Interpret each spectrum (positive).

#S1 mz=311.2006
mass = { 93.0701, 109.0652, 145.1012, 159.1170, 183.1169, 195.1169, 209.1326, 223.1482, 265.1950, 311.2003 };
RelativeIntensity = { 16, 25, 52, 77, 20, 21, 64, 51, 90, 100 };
ann = ["C7H9+", "C7H9O+", "C11H13+", "C12H15+", "C14H15+", "C15H15+", "C16H17+", "C17H19+ (loss of C4H8O2)", "C20H25+ (loss of CH2O2)", "C21H27O2+ (precursor)"]
Identity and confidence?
Ion formula C21H27O2+; adduct and structure open. tR 9.2 min.

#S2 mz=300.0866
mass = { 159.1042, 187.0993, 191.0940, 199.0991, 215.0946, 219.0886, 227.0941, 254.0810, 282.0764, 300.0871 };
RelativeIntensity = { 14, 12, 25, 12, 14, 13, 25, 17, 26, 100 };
ann = ["", "", "", "C13H13NO+•", "C13H13NO2+•", "", "C14H13NO2+•", "C15H12NO3+ (loss of CH2O2)", "C16H12NO4+ (loss of H2O)", "C16H14NO5+ (precursor)"]
What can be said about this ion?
Ion formula C16H14NO5+; adduct and structure open. tR 9.0 min.

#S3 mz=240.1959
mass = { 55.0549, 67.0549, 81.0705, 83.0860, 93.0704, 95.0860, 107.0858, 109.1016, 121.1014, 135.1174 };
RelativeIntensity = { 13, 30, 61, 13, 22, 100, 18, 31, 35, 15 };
ann = ["C4H7+", "C5H7+", "C6H9+", "C6H11+", "C7H9+", "C7H11+", "C8H11+", "C8H13+", "C9H13+", "C10H15+"]
Identity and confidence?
Ion formula C14H26NO2+; adduct and structure open. tR 7.9 min.

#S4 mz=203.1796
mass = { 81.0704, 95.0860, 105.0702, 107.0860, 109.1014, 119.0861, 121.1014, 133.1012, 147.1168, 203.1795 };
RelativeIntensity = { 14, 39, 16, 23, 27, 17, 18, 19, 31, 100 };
ann = ["C6H9+", "C7H11+", "C8H9+ (loss of C7H14)", "C8H11+ (loss of C7H12)", "C8H13+ (loss of C7H10)", "C9H11+ (loss of C6H12)", "C9H13+ (loss of C6H10)", "C10H13+ (loss of C5H10)", "C11H15+ (loss of C4H8)", "C15H23+ (precursor)"]
Annotation?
Ion formula C15H23+; adduct and structure open. tR 7.6 min.

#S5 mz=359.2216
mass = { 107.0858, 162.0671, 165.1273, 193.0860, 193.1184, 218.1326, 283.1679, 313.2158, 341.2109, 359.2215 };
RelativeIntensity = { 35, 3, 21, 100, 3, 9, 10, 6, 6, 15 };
ann = ["C8H11+", "", "C11H17O+", "C11H13O3+", "", "", "", "", "C22H29O3+ (loss of H2O)", "C22H31O4+ (precursor)"]
Identity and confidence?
Ion formula C22H31O4+; adduct and structure open. tR 7.9 min.

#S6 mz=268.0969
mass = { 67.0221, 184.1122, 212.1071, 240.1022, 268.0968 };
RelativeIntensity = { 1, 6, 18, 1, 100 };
ann = ["", "C13H14N+ (loss of C3O3)", "C14H14NO+ (loss of C2O2)", "C15H14NO2+ (loss of CO)", "C16H14NO3+ (precursor)"]
Which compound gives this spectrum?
Ion formula C16H14NO3+; adduct and structure open. tR 8.2 min.
Candidates, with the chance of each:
- Coumarin 343, O=C(O)c1cc2cc3c4c(c2oc1=O)CCCN4CCC3 as [M+H-H2O]+, p=0.30
- Cc1cc(=O)oc2c1c(=O)n1c3c(cccc23)CCC1 as [M+H]+, p=0.04
- none of these, p=0.66

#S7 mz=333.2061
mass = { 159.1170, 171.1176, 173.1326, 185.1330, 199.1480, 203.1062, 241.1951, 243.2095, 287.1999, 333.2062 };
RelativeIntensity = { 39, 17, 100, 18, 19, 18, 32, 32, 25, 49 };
ann = ["C12H15+", "C13H15+", "C13H17+", "C14H17+", "C15H19+", "C13H15O2+", "C18H25+ (loss of C2H4O4)", "", "", "C20H29O4+ (precursor)"]
Identity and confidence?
Likely formula C20H28O4 ([M+H]+, ion C20H29O4+). tR 8.1 min.
Candidates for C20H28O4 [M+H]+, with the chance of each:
- Gibberellin A12, C=C1CC23CC1CCC2C1(C)CCCC(C)(C(=O)O)C1C3C(=O)O, p=0.11
- none of these, p=0.89

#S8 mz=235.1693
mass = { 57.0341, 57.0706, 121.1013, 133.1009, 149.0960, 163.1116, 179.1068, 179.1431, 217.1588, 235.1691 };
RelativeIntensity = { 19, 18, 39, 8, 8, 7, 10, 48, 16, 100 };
ann = ["C3H5O+", "C4H9+", "C9H13+", "C10H13+", "C10H13O+ (loss of C5H10O)", "C11H15O+ (loss of C4H8O)", "C11H15O2+ (loss of C4H8)", "C12H19O+ (loss of C3H4O)", "C15H21O+ (loss of H2O)", "C15H23O2+ (precursor)"]
Which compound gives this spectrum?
Ion formula C15H23O2+; adduct and structure open. tR 8.8 min.

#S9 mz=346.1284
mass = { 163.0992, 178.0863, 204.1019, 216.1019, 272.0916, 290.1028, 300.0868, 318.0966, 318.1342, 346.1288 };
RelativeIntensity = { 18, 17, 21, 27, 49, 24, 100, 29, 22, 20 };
ann = ["C10H13NO+•", "C10H12NO2+", "C12H14NO2+", "C13H14NO2+", "C15H14NO4+ (loss of C3H6O2)", "C15H16NO5+ (loss of C3H4O)", "C16H14NO5+ (loss of C2H6O)", "", "C17H20NO5+ (loss of CO)", "C18H20NO6+ (precursor)"]
What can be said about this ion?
Ion formula C18H20NO6+; adduct and structure open. tR 9.0 min.

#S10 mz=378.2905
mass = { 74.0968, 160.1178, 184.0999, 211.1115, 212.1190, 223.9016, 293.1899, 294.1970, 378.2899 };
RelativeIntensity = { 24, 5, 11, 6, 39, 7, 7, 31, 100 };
ann = ["C4H12N+", "", "C12H12N2+•", "C13H13N3+•", "C13H14N3+", "", "C19H23N3+•", "C19H24N3+ (loss of C6H12)", "C25H36N3+ (precursor)"]
What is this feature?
Formula only (level 4): ion C25H36N3+; adduct uncertain. tR 8.6 min.

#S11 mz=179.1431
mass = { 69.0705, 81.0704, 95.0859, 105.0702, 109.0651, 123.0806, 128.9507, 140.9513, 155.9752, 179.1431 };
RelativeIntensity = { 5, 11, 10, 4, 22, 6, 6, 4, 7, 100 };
ann = ["C5H9+", "C6H9+ (loss of C6H10O)", "C7H11+ (loss of C5H8O)", "C8H9+ (loss of C4H10O)", "C7H9O+ (loss of C5H10)", "C8H11O+ (loss of C4H8)", "", "", "", "C12H19O+ (precursor)"]
What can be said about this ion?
Ion formula C12H19O+; adduct and structure open. tR 8.8 min.

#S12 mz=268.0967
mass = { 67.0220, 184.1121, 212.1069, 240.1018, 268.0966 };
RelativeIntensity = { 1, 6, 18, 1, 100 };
ann = ["", "C13H14N+ (loss of C3O3)", "C14H14NO+ (loss of C2O2)", "C15H14NO2+ (loss of CO)", "C16H14NO3+ (precursor)"]
Which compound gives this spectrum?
Ion formula C16H14NO3+; adduct and structure open. tR 9.1 min.
Candidates, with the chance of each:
- Coumarin 343, O=C(O)c1cc2cc3c4c(c2oc1=O)CCCN4CCC3 as [M+H-H2O]+, p=0.30
- Cc1cc(=O)oc2c1c(=O)n1c3c(cccc23)CCC1 as [M+H]+, p=0.04
- none of these, p=0.66

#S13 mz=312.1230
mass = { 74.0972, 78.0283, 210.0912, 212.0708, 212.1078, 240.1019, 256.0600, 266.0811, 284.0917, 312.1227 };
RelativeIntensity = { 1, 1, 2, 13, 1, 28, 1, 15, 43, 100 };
ann = ["", "", "C14H12NO+", "C13H10NO2+", "", "C15H14NO2+ (loss of C3H4O2)", "", "C16H12NO3+ (loss of C2H6O)", "C16H14NO4+ (loss of C2H4)", "C18H18NO4+ (precursor)"]
Which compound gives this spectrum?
Ion formula C18H18NO4+; adduct and structure open. tR 9.0 min.

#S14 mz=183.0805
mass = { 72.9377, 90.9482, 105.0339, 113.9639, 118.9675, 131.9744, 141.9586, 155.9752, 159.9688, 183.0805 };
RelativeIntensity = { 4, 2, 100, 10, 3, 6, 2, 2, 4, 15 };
ann = ["", "", "C7H5O+ benzoyl", "", "", "", "", "", "", "C13H11O+ (precursor)"]
Which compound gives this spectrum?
C13H10O, seen as [M+H]+; assigned to Benzophenone, O=C(c1ccccc1)c1ccccc1. tR 9.1 min.
Candidates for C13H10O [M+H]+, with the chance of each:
- Benzophenone, O=C(c1ccccc1)c1ccccc1, p=0.94
- none of these, p=0.06

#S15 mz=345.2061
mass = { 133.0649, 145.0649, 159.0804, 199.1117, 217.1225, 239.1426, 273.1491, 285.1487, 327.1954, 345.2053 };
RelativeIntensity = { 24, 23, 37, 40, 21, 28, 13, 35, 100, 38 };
ann = ["C9H9O+", "C10H9O+", "C11H11O+", "C14H15O+", "C14H17O2+", "", "C17H21O3+ (loss of C4H8O)", "C18H21O3+ (loss of C3H8O)", "C21H27O3+ (loss of H2O)", "C21H29O4+ (precursor)"]
What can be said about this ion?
Ion formula C21H29O4+; adduct and structure open. tR 8.0 min.

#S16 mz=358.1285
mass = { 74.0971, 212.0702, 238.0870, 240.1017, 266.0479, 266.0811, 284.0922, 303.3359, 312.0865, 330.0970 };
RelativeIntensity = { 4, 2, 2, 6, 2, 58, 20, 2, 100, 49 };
ann = ["C4H12N+", "", "", "C15H14NO2+", "", "C16H12NO3+ (loss of C3H8O3)", "C16H14NO4+ (loss of C3H6O2)", "", "C17H14NO5+ (loss of C2H6O)", "C17H16NO6+ (loss of C2H4)"]
What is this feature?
Likely formula C19H19NO6 ([M+H]+, ion C19H20NO6+). tR 9.0 min.
Candidates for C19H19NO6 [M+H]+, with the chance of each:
- CCOC(=O)c1cn2c(cc1=O)-c1cc3c(cc1CC2)OCC(O)CO3, p=0.10
- none of these, p=0.90

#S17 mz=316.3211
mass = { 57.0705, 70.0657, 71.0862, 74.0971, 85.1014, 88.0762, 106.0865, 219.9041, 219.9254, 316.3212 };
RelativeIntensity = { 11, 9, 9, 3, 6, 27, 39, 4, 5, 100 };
ann = ["C4H9+", "", "C5H11+", "", "C6H13+", "", "", "", "", "C19H42NO2+ (precursor)"]
Annotation?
Ion formula C19H42NO2+; adduct and structure open. tR 8.6 min.

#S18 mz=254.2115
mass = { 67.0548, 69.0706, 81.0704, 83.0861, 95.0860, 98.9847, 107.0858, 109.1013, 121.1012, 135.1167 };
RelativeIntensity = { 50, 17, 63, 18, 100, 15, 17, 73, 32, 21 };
ann = ["C5H7+", "C5H9+", "C6H9+", "C6H11+", "C7H11+", "", "C8H11+", "C8H13+", "C9H13+", "C10H15+"]
Identity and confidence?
Ion formula C15H28NO2+; adduct and structure open. tR 8.7 min.

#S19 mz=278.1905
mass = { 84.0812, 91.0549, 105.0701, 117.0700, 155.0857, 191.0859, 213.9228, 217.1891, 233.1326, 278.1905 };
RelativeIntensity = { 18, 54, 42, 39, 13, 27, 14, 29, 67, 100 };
ann = ["C5H10N+", "C7H7+", "C8H9+", "C9H9+", "C12H11+", "C15H11+ (loss of C5H13N)", "", "", "C18H17+ (loss of C2H7N)", "C20H24N+ (precursor)"]
Best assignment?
Ion formula C20H24N+; adduct and structure open. tR 7.8 min.

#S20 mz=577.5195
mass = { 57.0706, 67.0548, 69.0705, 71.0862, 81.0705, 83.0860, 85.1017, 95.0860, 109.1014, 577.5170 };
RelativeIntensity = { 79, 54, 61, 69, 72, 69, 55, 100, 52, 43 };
ann = ["C4H9+", "C5H7+", "C5H9+", "C5H11+", "C6H9+", "C6H11+", "C6H13+", "C7H11+", "C8H13+", "C37H69O4+ (precursor)"]
What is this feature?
Best ion formula, uncertain: C37H69O4+. tR 9.3 min.

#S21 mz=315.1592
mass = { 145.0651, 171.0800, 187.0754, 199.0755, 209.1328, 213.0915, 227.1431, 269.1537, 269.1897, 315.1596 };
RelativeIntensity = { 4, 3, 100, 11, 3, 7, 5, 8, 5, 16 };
ann = ["", "", "C12H11O2+", "C13H11O2+", "", "C14H13O2+", "C16H19O+ (loss of C3H4O3)", "C18H21O2+ (loss of CH2O2)", "", "C19H23O4+ (precursor)"]
Annotation?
Ion formula C19H23O4+; adduct and structure open. Class: Prenol lipids. tR 7.7 min.

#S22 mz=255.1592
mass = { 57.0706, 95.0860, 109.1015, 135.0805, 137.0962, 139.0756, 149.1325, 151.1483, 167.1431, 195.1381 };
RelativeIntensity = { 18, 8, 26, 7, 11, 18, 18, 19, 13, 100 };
ann = ["C4H9+", "C7H11+", "C8H13+", "C9H11O+", "C9H13O+", "C8H11O2+", "C11H17+", "C11H19+", "C11H19O+ (loss of C3H4O3)", "C12H19O2+ (loss of C2H4O2)"]
Identity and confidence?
Ion formula C14H23O4+; adduct and structure open. tR 7.7 min.

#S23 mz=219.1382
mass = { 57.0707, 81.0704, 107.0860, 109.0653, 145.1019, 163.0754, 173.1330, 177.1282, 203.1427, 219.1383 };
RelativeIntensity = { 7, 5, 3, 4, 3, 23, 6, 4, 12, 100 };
ann = ["C4H9+", "C6H9+", "C8H11+", "C7H9O+", "C11H13+ (loss of C3H6O2)", "C10H11O2+ (loss of C4H8)", "C13H17+ (loss of CH2O2)", "C12H17O+ (loss of C2H2O)", "", "C14H19O2+ (precursor)"]
What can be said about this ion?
Ion formula C14H19O2+; adduct and structure open. tR 8.1 min.

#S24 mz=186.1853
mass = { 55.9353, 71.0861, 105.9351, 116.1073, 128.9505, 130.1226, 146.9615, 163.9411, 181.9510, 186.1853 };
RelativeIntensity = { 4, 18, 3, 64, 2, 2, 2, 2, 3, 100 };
ann = ["", "C5H11+", "", "C6H14NO+ (loss of C5H10)", "", "", "", "", "", "C11H24NO+ (precursor)"]
Identity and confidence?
Likely formula C11H23NO ([M+H]+, ion C11H24NO+). tR 9.2 min.
Candidates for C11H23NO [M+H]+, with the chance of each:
- 3-methyl-N-(2-methylbutyl)pentanamide, CCC(C)CNC(=O)CC(C)CC, p=0.16
- CCC(C)CNC(=O)C(C)C(C)C (in silico), p=0.15
- N-[(2S)-2-methylbutyl]hexanamide, CCCCCC(=O)NCC(C)CC, p=0.04
- none of these, p=0.65

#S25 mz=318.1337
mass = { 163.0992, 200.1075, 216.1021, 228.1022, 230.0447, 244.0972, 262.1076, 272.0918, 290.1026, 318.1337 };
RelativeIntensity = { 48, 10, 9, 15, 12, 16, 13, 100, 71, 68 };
ann = ["C10H13NO+•", "C13H14NO+", "C13H14NO2+", "C14H14NO2+ (loss of C3H6O3)", "C12H8NO4+ (loss of C5H12O)", "C14H14NO3+ (loss of C3H6O2)", "C14H16NO4+ (loss of C3H4O)", "C15H14NO4+ (loss of C2H6O)", "C15H16NO5+ (loss of C2H4)", "C17H20NO5+ (precursor)"]
Best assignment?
Best ion formula, uncertain: C17H20NO5+. tR 8.9 min.

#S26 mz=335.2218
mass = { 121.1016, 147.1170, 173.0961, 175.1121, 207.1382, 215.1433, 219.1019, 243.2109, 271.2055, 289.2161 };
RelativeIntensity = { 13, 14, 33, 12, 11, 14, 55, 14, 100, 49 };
ann = ["C9H13+", "C11H15+", "C12H13O+", "C12H15O+", "C13H19O2+", "C15H19O+", "C13H15O3+", "C18H27+ (loss of C2H4O4)", "C19H27O+ (loss of CH2O2 + H2O)", "C19H29O2+ (loss of CH2O2)"]
What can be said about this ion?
Ion formula C20H31O4+; adduct and structure open. tR 8.2 min.

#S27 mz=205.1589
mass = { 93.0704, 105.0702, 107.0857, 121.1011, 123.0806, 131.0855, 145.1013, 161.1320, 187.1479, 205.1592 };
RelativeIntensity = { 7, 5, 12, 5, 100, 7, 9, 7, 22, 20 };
ann = ["C7H9+", "C8H9+", "C8H11+ (loss of C6H10O)", "C9H13+ (loss of C5H8O)", "C8H11O+ (loss of C6H10)", "C10H11+ (loss of C4H10O)", "C11H13+ (loss of C3H8O)", "C12H17+ (loss of C2H4O)", "C14H19+ (loss of H2O)", "C14H21O+ (precursor)"]
Identity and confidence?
Ion formula C14H21O+; adduct and structure open. tR 9.3 min.

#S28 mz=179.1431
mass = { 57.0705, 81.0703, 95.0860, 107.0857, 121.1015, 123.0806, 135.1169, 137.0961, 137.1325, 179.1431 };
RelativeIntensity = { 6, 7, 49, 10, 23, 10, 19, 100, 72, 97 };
ann = ["C4H9+", "C6H9+ (loss of C6H10O)", "C7H11+ (loss of C5H8O)", "C8H11+ (loss of C4H8O)", "C9H13+ (loss of C3H6O)", "C8H11O+ (loss of C4H8)", "C10H15+ (loss of C2H4O)", "C9H13O+ (loss of C3H6)", "C10H17+ (loss of C2H2O)", "C12H19O+ (precursor)"]
What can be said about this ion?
Likely formula C12H18O ([M+H]+, ion C12H19O+). tR 9.2 min.

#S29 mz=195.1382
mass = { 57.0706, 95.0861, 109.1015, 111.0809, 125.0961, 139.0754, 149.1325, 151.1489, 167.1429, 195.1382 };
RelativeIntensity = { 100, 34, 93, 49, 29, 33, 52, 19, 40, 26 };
ann = ["C4H9+", "C7H11+", "C8H13+ (loss of C4H6O2)", "C7H11O+ (loss of C5H8O)", "C8H13O+ (loss of C4H6O)", "C8H11O2+ (loss of C4H8)", "C11H17+ (loss of CH2O2)", "C11H19+ (loss of CO2)", "C11H19O+ (loss of CO)", "C12H19O2+ (precursor)"]
Best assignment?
Ion formula C12H19O2+; adduct and structure open. tR 7.7 min.

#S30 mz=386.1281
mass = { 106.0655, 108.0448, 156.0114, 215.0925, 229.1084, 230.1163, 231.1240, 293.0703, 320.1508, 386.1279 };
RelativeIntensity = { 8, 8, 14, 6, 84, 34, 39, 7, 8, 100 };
ann = ["C7H8N+", "C6H6NO+", "C6H6NO2S+", "C11H11N4O+", "C12H13N4O+", "C12H14N4O+•", "C12H15N4O+", "C12H13N4O3S+ (loss of C6H7N)", "", "C18H20N5O3S+ (precursor)"]
What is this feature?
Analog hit: Sulfapyrazole | Cc1cc(NS(=O)(=O)c2ccc(N)cc2)n(-c2ccccc2)n1 | [M+H]+ | delta +57.0215 | +C2H3NO. Formula C18H19N5O3S, [M+H]+. Treat the relationship as a lead only. tR 8.6 min.

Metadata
MS platform: Q Exactive HF
Preparation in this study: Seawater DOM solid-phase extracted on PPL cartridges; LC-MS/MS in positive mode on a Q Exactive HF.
Sample: method: LC-MS/MS positive mode, Q Exactive HF; run type: pooled QC
Dataset: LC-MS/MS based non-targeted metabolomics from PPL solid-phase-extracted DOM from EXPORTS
